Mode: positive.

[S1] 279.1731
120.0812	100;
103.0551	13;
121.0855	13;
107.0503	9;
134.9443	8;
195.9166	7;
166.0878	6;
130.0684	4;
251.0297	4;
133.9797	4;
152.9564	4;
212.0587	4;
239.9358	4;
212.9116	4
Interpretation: Likely formula C15H22N2O3 ([M+H]+, ion C15H23N2O3+). Estimated probability 0.98. tR 3.2 min.
Peaks:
  m/z 103.0551 C8H7+
  m/z 107.0503 C7H7O+
  m/z 120.0812 C8H10N+
  m/z 166.0878 C9H12NO2+

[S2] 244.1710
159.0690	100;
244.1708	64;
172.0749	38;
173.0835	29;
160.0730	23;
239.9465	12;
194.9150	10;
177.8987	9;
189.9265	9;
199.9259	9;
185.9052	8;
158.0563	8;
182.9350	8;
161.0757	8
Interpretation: The ion is C16H22NO+. Estimated probability 0.99. tR 5.0 min.
Structure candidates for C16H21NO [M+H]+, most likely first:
  HHQ, CCCCCCCc1cc(=O)c2ccccc2[nH]1 (9%)
  2-(5-methylhexyl)-1H-quinolin-4-one, CC(C)CCCCc1cc(=O)c2ccccc2[nH]1 (5%)
  other (86%)
Peaks:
  m/z 159.0690 C10H9NO+•
  m/z 173.0835 C11H11NO+•
  m/z 244.1708 precursor

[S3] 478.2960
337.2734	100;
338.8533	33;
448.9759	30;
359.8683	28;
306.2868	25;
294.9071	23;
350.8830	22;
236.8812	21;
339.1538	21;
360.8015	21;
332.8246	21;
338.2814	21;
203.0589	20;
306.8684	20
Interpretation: Level 3: LPE 18:2 | C23H44NO7P | [M+H]+. Double-bond position and branching are not determined. tR 6.0 min.
Peaks:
  m/z 203.0589 C11H9NO3+•

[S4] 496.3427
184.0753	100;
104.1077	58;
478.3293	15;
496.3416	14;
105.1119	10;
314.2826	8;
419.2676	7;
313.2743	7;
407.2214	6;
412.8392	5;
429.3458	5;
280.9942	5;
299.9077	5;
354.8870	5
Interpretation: Fragments are those of a lysophosphatidylcholine. Mass fits LPC 16:0, C24H50NO7P, as [M+H]+. tR 6.3 min.
Peaks:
  m/z 104.1077 C5H14NO+
  m/z 313.2743 C19H37O3+
  m/z 478.3293 C24H49NO6P+ loss of H2O
  m/z 496.3416 precursor

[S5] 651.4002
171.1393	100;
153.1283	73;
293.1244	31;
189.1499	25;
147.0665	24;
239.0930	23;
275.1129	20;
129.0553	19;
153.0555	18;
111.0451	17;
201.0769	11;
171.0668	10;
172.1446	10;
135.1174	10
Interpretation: Likely formula C32H58O13 ([M+H]+, ion C32H59O13+). Estimated probability 0.98. tR 6.3 min.
Structure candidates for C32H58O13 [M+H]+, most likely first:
  Rha-Rha-C10-C10, CCCCCCCC(CC(=O)O)OC(=O)CC(CCCCCCC)OC1OC(C)C(O)C(O)C1OC1OC(C)C(O)C(O)C1O (49%)
  CCCCCCCC(CC(=O)O)OC(=O)CC(CCCCCCC)OC1OC(C)C(O)C(OC2OC(C)C(O)C(O)C2O)C1O (8%)
  other (43%)
Peaks:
  m/z 111.0451 C6H7O2+
  m/z 129.0553 C6H9O3+
  m/z 135.1174 C10H15+
  m/z 147.0665 C6H11O4+
  m/z 153.0555 C8H9O3+
  m/z 153.1283 C10H17O+
  m/z 171.0668 C8H11O4+
  m/z 171.1393 C10H19O2+
  m/z 189.1499 C10H21O3+
  m/z 201.0769 C9H13O5+
  m/z 239.0930 C12H15O5+
  m/z 275.1129 C12H19O7+
  m/z 293.1244 C12H21O8+

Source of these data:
Species: Homo sapiens
Mass spectrometer: maXis
Preparation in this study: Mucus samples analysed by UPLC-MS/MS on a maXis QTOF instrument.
Material: sinus mucus
Dataset: CF sinusitis samples
Keywords: cystic fibrosis, sinusitis, sputum
